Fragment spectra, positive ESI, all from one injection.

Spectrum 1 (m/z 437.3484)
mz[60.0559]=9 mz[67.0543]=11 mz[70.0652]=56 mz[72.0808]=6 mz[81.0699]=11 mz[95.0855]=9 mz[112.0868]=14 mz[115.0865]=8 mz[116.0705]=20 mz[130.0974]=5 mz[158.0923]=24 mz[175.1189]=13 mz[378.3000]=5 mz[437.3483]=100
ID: Ion C24H45N4O3+, likely [M+H]+ of C24H44N4O3; structure open. Elutes at 2.9 min.
Fragment ions: m/z 437.3483 C24H45N4O3+ (precursor); m/z 378.3000 C23H40NO3+ (loss of CH5N3); m/z 175.1189 C6H15N4O2+; m/z 158.0923 C6H12N3O2+; m/z 130.0974 C5H12N3O+; m/z 116.0705 C5H10NO2+; m/z 115.0865 C5H11N2O+; m/z 112.0868 C5H10N3+; m/z 95.0855 C7H11+; m/z 81.0699 C6H9+; m/z 72.0808 C4H10N+; m/z 70.0652 C4H8N+; m/z 67.0543 C5H7+

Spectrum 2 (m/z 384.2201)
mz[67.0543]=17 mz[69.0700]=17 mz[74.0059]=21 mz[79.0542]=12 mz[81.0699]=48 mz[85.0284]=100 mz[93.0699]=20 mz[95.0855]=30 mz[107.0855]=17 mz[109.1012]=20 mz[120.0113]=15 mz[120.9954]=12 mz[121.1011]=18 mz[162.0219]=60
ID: Composition C20H34NO4S+; not identified further. Elutes at 2.9 min.
Fragment ions: m/z 162.0219 C5H8NO3S+; m/z 121.1011 C9H13+; m/z 120.9954 C3H5O3S+; m/z 120.0113 C3H6NO2S+; m/z 109.1012 C8H13+; m/z 107.0855 C8H11+; m/z 95.0855 C7H11+; m/z 93.0699 C7H9+; m/z 85.0284 C4H5O2+; m/z 81.0699 C6H9+; m/z 79.0542 C6H7+; m/z 74.0059 C2H4NS+; m/z 69.0700 C5H9+; m/z 67.0543 C5H7+

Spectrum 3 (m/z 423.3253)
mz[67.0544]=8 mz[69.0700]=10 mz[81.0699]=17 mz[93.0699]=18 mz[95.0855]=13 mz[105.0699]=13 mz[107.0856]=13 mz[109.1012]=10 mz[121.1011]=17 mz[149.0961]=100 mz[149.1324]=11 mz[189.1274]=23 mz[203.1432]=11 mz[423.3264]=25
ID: Composition C29H43O2+; not identified further. Elutes at 3.0 min.
Fragment ions: m/z 423.3264 C29H43O2+ (precursor); m/z 203.1432 C14H19O+; m/z 189.1274 C13H17O+; m/z 149.1324 C11H17+; m/z 149.0961 C10H13O+; m/z 121.1011 C9H13+; m/z 109.1012 C8H13+; m/z 107.0856 C8H11+; m/z 105.0699 C8H9+; m/z 95.0855 C7H11+; m/z 93.0699 C7H9+; m/z 81.0699 C6H9+; m/z 69.0700 C5H9+; m/z 67.0544 C5H7+

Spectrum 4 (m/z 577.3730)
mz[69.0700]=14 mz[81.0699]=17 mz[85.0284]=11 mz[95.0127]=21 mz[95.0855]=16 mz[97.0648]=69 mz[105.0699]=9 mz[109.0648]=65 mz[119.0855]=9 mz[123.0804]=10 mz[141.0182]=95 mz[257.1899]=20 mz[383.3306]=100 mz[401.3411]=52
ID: Ion C33H53O8+, likely [M+H]+ of C33H52O8; structure open. Class: Steroids and steroid derivatives. Elutes at 3.0 min.
Fragment ions: m/z 401.3411 C27H45O2+; m/z 383.3306 C27H43O+; m/z 257.1899 C18H25O+; m/z 141.0182 C6H5O4+; m/z 123.0804 C8H11O+; m/z 119.0855 C9H11+; m/z 109.0648 C7H9O+; m/z 105.0699 C8H9+; m/z 97.0648 C6H9O+; m/z 95.0855 C7H11+; m/z 95.0127 C5H3O2+; m/z 85.0284 C4H5O2+; m/z 81.0699 C6H9+; m/z 69.0700 C5H9+

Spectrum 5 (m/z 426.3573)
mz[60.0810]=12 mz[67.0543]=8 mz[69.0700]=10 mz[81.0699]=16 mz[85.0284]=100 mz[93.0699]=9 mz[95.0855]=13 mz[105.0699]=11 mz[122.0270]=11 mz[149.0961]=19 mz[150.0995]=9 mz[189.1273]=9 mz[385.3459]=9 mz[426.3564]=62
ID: CAR 18:1, C25H47NO4, [M+H]+; acylcarnitine by its class-specific fragments. The chain is known only by its carbons and double bonds. Elutes at 3.0 min.
Fragment ions: m/z 426.3564 C25H48NO4+ (precursor); m/z 189.1273 C13H17O+; m/z 149.0961 C10H13O+; m/z 105.0699 C8H9+; m/z 95.0855 C7H11+; m/z 93.0699 C7H9+; m/z 85.0284 C4H5O2+; m/z 81.0699 C6H9+; m/z 69.0700 C5H9+; m/z 67.0543 C5H7+; m/z 60.0810 C3H10N+

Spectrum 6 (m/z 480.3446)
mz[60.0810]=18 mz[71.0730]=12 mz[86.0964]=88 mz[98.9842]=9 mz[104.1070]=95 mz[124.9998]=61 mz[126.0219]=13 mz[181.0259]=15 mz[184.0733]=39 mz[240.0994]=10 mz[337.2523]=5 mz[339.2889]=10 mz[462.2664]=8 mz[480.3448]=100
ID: Composition C24H51NO6P+; not identified further. Elutes at 3.0 min.
Fragment ions: m/z 480.3448 C24H51NO6P+ (precursor); m/z 339.2889 C21H39O3+; m/z 240.0994 C8H19NO5P+; m/z 184.0733 C5H15NO4P+; m/z 181.0259 C5H10O5P+; m/z 124.9998 C2H6O4P+; m/z 104.1070 C5H14NO+; m/z 98.9842 H4O4P+; m/z 86.0964 C5H12N+; m/z 60.0810 C3H10N+

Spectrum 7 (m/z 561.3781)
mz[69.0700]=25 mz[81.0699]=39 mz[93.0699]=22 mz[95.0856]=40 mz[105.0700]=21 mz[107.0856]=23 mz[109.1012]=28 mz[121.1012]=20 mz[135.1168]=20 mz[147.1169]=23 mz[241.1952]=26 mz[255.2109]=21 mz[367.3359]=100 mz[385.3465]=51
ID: Composition C33H53O7+; not identified further. Elutes at 3.1 min.
Fragment ions: m/z 385.3465 C27H45O+; m/z 367.3359 C27H43+; m/z 255.2109 C19H27+; m/z 241.1952 C18H25+; m/z 147.1169 C11H15+; m/z 135.1168 C10H15+; m/z 121.1012 C9H13+; m/z 109.1012 C8H13+; m/z 107.0856 C8H11+; m/z 105.0700 C8H9+; m/z 95.0856 C7H11+; m/z 93.0699 C7H9+; m/z 81.0699 C6H9+; m/z 69.0700 C5H9+
Structure candidates for C33H52O7 [M+H]+, most likely first: Vitamin D3 glucosiduronate, C=C1CCC(OC2OC(C(=O)O)C(O)C(O)C2O)CC1=CC=C1CCCC2(C)C1CCC2C(C)CCCC(C)C, p=39%; other, p=61%

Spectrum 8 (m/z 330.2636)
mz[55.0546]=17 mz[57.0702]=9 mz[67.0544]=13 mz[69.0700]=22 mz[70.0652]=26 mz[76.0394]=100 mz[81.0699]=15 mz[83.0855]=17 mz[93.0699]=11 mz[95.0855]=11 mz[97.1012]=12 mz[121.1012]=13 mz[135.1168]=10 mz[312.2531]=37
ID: Level 2: 3-hydroxyhexadecanoyl glycine | C18H35NO4 | [M+H]+ | CCCCCCCCCCCCCC(O)CC(=O)NCC(=O)O Branching and double-bond position are not determined by this spectrum. Elutes at 3.1 min.
Fragment ions: m/z 312.2531 C18H34NO3+ (loss of H2O); m/z 135.1168 C10H15+; m/z 121.1012 C9H13+; m/z 97.1012 C7H13+; m/z 95.0855 C7H11+; m/z 93.0699 C7H9+; m/z 83.0855 C6H11+; m/z 81.0699 C6H9+; m/z 76.0394 C2H6NO2+; m/z 69.0700 C5H9+; m/z 67.0544 C5H7+; m/z 57.0702 C4H9+; m/z 55.0546 C4H7+

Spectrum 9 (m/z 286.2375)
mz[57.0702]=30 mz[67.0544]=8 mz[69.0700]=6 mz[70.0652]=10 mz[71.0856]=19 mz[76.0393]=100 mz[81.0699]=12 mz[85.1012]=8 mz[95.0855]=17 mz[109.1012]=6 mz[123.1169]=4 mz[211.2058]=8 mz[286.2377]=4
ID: [M+H]+, C16H31NO3, CCCCCCCCCCCCCC(=O)NCC(=O)O, Gly-C14:0 [level 2] Chain, branch and double-bond positions are not determined. Elutes at 3.1 min.
Fragment ions: m/z 286.2377 C16H32NO3+ (precursor); m/z 123.1169 C9H15+; m/z 109.1012 C8H13+; m/z 95.0855 C7H11+; m/z 85.1012 C6H13+; m/z 81.0699 C6H9+; m/z 76.0393 C2H6NO2+; m/z 71.0856 C5H11+; m/z 69.0700 C5H9+; m/z 67.0544 C5H7+; m/z 57.0702 C4H9+

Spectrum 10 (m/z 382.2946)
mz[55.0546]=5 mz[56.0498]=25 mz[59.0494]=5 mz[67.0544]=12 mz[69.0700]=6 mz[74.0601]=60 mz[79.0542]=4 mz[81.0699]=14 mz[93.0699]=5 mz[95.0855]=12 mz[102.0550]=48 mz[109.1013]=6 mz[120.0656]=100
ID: Composition C22H40NO4+; not identified further. Elutes at 3.1 min.
Fragment ions: m/z 120.0656 C4H10NO3+; m/z 109.1013 C8H13+; m/z 102.0550 C4H8NO2+; m/z 95.0855 C7H11+; m/z 93.0699 C7H9+; m/z 81.0699 C6H9+; m/z 79.0542 C6H7+; m/z 74.0601 C3H8NO+; m/z 69.0700 C5H9+; m/z 67.0544 C5H7+; m/z 59.0494 C3H7O+; m/z 56.0498 C3H6N+; m/z 55.0546 C4H7+

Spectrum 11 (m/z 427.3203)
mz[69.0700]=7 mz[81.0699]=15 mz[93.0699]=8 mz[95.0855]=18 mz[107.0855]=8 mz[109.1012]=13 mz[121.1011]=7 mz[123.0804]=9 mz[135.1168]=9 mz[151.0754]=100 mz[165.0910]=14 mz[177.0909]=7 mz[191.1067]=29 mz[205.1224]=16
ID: Composition C28H43O3+; not identified further. Elutes at 3.1 min.
Fragment ions: m/z 205.1224 C13H17O2+; m/z 191.1067 C12H15O2+; m/z 177.0909 C11H13O2+; m/z 165.0910 C10H13O2+; m/z 151.0754 C9H11O2+; m/z 135.1168 C10H15+; m/z 123.0804 C8H11O+; m/z 121.1011 C9H13+; m/z 109.1012 C8H13+; m/z 107.0855 C8H11+; m/z 95.0855 C7H11+; m/z 93.0699 C7H9+; m/z 81.0699 C6H9+; m/z 69.0700 C5H9+
Structure candidates for C28H42O3 [M+H]+, most likely first: 13'-Hydroxy-gamma-tocotrienol, CC(=CCCC(C)=CCCC(C)=CCCC1(C)CCc2cc(O)c(C)c(C)c2O1)CO, p=19%; other, p=81%

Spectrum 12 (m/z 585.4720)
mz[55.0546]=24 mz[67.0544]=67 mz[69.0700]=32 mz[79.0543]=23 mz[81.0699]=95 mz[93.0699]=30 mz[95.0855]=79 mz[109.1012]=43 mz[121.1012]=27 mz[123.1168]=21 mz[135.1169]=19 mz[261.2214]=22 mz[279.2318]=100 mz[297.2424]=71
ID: Level 4: C34H64O7 | [M+H]+. Elutes at 3.2 min.
Fragment ions: m/z 297.2424 C18H33O3+; m/z 279.2318 C18H31O2+; m/z 261.2214 C18H29O+; m/z 135.1169 C10H15+; m/z 123.1168 C9H15+; m/z 121.1012 C9H13+; m/z 109.1012 C8H13+; m/z 95.0855 C7H11+; m/z 93.0699 C7H9+; m/z 81.0699 C6H9+; m/z 79.0543 C6H7+; m/z 69.0700 C5H9+; m/z 67.0544 C5H7+; m/z 55.0546 C4H7+

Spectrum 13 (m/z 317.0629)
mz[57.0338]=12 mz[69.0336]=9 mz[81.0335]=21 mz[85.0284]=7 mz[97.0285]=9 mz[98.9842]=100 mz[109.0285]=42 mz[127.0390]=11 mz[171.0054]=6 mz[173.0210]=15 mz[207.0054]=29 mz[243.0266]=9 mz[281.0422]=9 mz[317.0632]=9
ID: Composition C9H18O10P+; not identified further. Elutes at 3.2 min.
Fragment ions: m/z 317.0632 C9H18O10P+ (precursor); m/z 281.0422 C9H14O8P+ (loss of 2 H2O); m/z 243.0266 C6H12O8P+ (loss of C3H6O2); m/z 207.0054 C6H8O6P+; m/z 173.0210 C3H10O6P+; m/z 171.0054 C3H8O6P+; m/z 127.0390 C6H7O3+; m/z 109.0285 C6H5O2+; m/z 98.9842 H4O4P+; m/z 97.0285 C5H5O2+; m/z 85.0284 C4H5O2+; m/z 81.0335 C5H5O+; m/z 69.0336 C4H5O+; m/z 57.0338 C3H5O+

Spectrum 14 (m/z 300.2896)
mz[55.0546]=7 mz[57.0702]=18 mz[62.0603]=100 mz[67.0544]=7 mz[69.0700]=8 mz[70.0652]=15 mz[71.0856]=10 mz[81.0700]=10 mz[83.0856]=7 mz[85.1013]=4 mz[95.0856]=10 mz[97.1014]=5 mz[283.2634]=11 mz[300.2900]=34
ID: N-acylethanolamine; NAE 16:0; C18H37NO2; [M+H]+. Elutes at 3.2 min.
Fragment ions: m/z 300.2900 C18H38NO2+ (precursor); m/z 283.2634 C18H35O2+ (loss of NH3); m/z 97.1014 C7H13+; m/z 95.0856 C7H11+; m/z 85.1013 C6H13+; m/z 83.0856 C6H11+; m/z 81.0700 C6H9+; m/z 71.0856 C5H11+; m/z 70.0652 C4H8N+; m/z 69.0700 C5H9+; m/z 67.0544 C5H7+; m/z 62.0603 C2H8NO+; m/z 57.0702 C4H9+; m/z 55.0546 C4H7+

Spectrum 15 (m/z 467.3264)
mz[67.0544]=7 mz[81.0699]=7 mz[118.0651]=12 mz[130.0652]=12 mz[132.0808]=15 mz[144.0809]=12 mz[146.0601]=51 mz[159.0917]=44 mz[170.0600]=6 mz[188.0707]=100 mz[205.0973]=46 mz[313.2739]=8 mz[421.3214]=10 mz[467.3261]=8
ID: Ion C29H43N2O3+, likely [M+H]+ of C29H42N2O3; structure open. Elutes at 3.2 min.
Fragment ions: m/z 467.3261 C29H43N2O3+ (precursor); m/z 421.3214 C28H41N2O+ (loss of CH2O2); m/z 313.2739 C19H37O3+; m/z 205.0973 C11H13N2O2+; m/z 188.0707 C11H10NO2+; m/z 170.0600 C11H8NO+; m/z 159.0917 C10H11N2+; m/z 146.0601 C9H8NO+; m/z 144.0809 C10H10N+; m/z 132.0808 C9H10N+; m/z 130.0652 C9H8N+; m/z 118.0651 C8H8N+; m/z 81.0699 C6H9+; m/z 67.0544 C5H7+

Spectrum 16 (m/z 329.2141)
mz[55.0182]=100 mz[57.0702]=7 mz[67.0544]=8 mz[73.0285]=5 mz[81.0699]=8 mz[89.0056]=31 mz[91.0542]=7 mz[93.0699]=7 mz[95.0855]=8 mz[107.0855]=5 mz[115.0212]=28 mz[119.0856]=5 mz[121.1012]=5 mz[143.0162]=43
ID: Composition C18H33O3S+; not identified further. Another ion of the same compound would help confirm this. Elutes at 3.2 min.
Fragment ions: m/z 143.0162 C6H7O2S+; m/z 121.1012 C9H13+; m/z 119.0856 C9H11+; m/z 115.0212 C5H7OS+; m/z 107.0855 C8H11+; m/z 95.0855 C7H11+; m/z 93.0699 C7H9+; m/z 91.0542 C7H7+; m/z 89.0056 C3H5OS+; m/z 81.0699 C6H9+; m/z 73.0285 C3H5O2+; m/z 67.0544 C5H7+; m/z 57.0702 C4H9+; m/z 55.0182 C3H3O+

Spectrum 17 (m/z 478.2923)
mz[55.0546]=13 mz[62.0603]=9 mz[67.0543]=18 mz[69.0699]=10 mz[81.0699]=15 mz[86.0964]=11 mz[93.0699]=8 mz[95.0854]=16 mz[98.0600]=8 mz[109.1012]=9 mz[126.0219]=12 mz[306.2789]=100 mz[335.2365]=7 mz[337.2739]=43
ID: [M+H]+ of LPE 18:2, C23H44NO7P (rule-based lipid annotation). Elutes at 3.6 min.
Fragment ions: m/z 337.2739 C21H37O3+; m/z 306.2789 C20H36NO+; m/z 109.1012 C8H13+; m/z 98.0600 C5H8NO+; m/z 95.0854 C7H11+; m/z 93.0699 C7H9+; m/z 81.0699 C6H9+; m/z 69.0699 C5H9+; m/z 67.0543 C5H7+; m/z 62.0603 C2H8NO+; m/z 55.0546 C4H7+

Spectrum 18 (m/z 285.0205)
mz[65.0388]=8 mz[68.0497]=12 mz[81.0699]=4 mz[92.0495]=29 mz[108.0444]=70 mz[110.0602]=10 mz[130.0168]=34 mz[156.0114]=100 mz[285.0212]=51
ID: C10H9ClN4O2S, seen as [M+H]+. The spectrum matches Sulfachloropyridazine, Nc1ccc(S(=O)(=O)Nc2ccc(Cl)nn2)cc1 (MSI level 2). Elutes at 3.8 min.
Fragment ions: m/z 285.0212 C10H10ClN4O2S+ (precursor); m/z 156.0114 C6H6NO2S+ (piece *S(=O)(=O)c1ccc(N)cc1); m/z 130.0168 C4H5ClN3+ (piece *Nc1ccc(Cl)nn1); m/z 110.0602 C6H8NO+; m/z 108.0444 C6H6NO+; m/z 92.0495 C6H6N+ (piece *c1ccc(N)cc1); m/z 68.0497 C4H6N+; m/z 65.0388 C5H5+

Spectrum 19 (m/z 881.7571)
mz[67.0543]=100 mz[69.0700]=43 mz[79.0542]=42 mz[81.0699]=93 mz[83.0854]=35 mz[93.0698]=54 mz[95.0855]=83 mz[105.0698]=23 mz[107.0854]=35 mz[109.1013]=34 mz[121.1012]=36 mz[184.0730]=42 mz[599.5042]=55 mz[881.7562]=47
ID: Ion C57H101O6+; neutral C57H100O6, RDBE 8; structure open. Elutes at 4.7 min.
Fragment ions: m/z 881.7562 C57H101O6+ (precursor); m/z 599.5042 C39H67O4+; m/z 184.0730 C9H12O4+•; m/z 121.1012 C9H13+; m/z 109.1013 C8H13+; m/z 107.0854 C8H11+; m/z 105.0698 C8H9+; m/z 95.0855 C7H11+; m/z 93.0698 C7H9+; m/z 83.0854 C6H11+; m/z 81.0699 C6H9+; m/z 79.0542 C6H7+; m/z 69.0700 C5H9+; m/z 67.0543 C5H7+

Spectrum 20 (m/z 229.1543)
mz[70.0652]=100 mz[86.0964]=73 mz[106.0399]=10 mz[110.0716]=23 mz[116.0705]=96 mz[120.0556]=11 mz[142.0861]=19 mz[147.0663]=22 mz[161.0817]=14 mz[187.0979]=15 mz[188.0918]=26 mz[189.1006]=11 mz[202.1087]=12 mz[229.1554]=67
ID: Ion C11H21N2O3+, likely [M+H]+ of C11H20N2O3; structure open. Class: Carboxylic acids and derivatives. Elutes at 4.9 min.
Fragment ions: m/z 229.1554 C11H21N2O3+ (precursor); m/z 142.0861 C7H12NO2+ (loss of C4H9NO); m/z 116.0705 C5H10NO2+; m/z 86.0964 C5H12N+; m/z 70.0652 C4H8N+
Structure candidates for C11H20N2O3 [M+H]+, most likely first: Leucylproline, CC(C)CC(N)C(=O)N1CCCC1C(=O)O, p=39%; H-Ile-Pro-OH, CCC(C)C(N)C(=O)N1CCCC1C(=O)O, p=10%; other, p=51%

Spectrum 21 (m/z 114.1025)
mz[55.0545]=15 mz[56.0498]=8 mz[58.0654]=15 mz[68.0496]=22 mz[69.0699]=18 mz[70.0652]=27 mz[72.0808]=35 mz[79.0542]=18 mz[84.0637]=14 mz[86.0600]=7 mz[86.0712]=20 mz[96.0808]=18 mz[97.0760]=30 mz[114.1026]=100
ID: Composition C5H12N3+; not identified further. Elutes at 5.5 min.
Fragment ions: m/z 114.1026 C5H12N3+ (precursor); m/z 97.0760 C5H9N2+ (loss of NH3); m/z 86.0712 C3H8N3+ (loss of C2H4); m/z 72.0808 C4H10N+ (loss of CH2N2); m/z 70.0652 C4H8N+ (loss of CH4N2); m/z 68.0496 C4H6N+ (loss of CH6N2); m/z 58.0654 C3H8N+ (loss of C2H4N2); m/z 56.0498 C3H6N+ (loss of C2H6N2); m/z 55.0545 C4H7+ (loss of CH5N3)

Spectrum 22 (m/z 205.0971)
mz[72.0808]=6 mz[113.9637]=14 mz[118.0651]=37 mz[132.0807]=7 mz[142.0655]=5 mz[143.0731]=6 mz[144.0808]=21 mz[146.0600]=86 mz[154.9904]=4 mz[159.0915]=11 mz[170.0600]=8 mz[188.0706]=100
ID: Ion C11H13N2O2+, likely [M+H]+ of C11H12N2O2; structure open. Elutes at 5.6 min.
Fragment ions: m/z 188.0706 C11H10NO2+ (loss of NH3); m/z 170.0600 C11H8NO+ (loss of H2O + NH3); m/z 159.0915 C10H11N2+ (loss of CH2O2); m/z 146.0600 C9H8NO+ (loss of C2H5NO); m/z 144.0808 C10H10N+ (loss of CH3NO2); m/z 142.0655 C10H8N+ (loss of CH5NO2); m/z 132.0807 C9H10N+ (loss of C2H3NO2); m/z 118.0651 C8H8N+ (loss of C3H5NO2)
Structure candidates for C11H12N2O2 [M+H]+, most likely first: Tryptophan, NC(Cc1c[nH]c2ccccc12)C(=O)O, p=30%; 2-(1H-indol-3-ylmethylamino)acetic acid, O=C(O)CNCc1c[nH]c2ccccc12, p=4%; other, p=66%

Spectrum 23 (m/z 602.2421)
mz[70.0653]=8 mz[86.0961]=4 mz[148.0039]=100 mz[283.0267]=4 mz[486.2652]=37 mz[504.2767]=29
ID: Ion C26H45NNaO9S2+, likely [M+Na]+ of C26H45NO9S2; structure open. Class: Steroids and steroid derivatives. Elutes at 5.7 min.
Fragment ions: m/z 504.2767 C26H43NNaO5S+ (loss of H2O4S); m/z 486.2652 C25H42O7S+•; m/z 283.0267 C12H11O6S+; m/z 148.0039 C2H7NNaO3S+; m/z 86.0961 C5H12N+; m/z 70.0653 C4H8N+
Structure candidates for C26H45NO9S2 [M+Na]+, most likely first: Taurochenodeoxycholic acid 7-sulfate, CC(CCC(=O)NCCS(=O)(=O)O)C1CCC2C3C(OS(=O)(=O)O)CC4CC(O)CCC4(C)C3CCC12C, p=5%; Taurochenodeoxycholic acid 3-sulfate, CC(CCC(=O)NCCS(=O)(=O)O)C1CCC2C3C(O)CC4CC(OS(=O)(=O)O)CCC4(C)C3CCC12C, p=5%; other, p=90%

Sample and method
Source: Mus musculus
Acquired on: Q Exactive
Run details: method: reverse phase C8, positive ESI, Q Exactive Plus, ddMS2; treatment: uninfected control; time: 89 days post infection; material: colon contents
Data set: Mice GIMap Large-Intestine Positive
Accession: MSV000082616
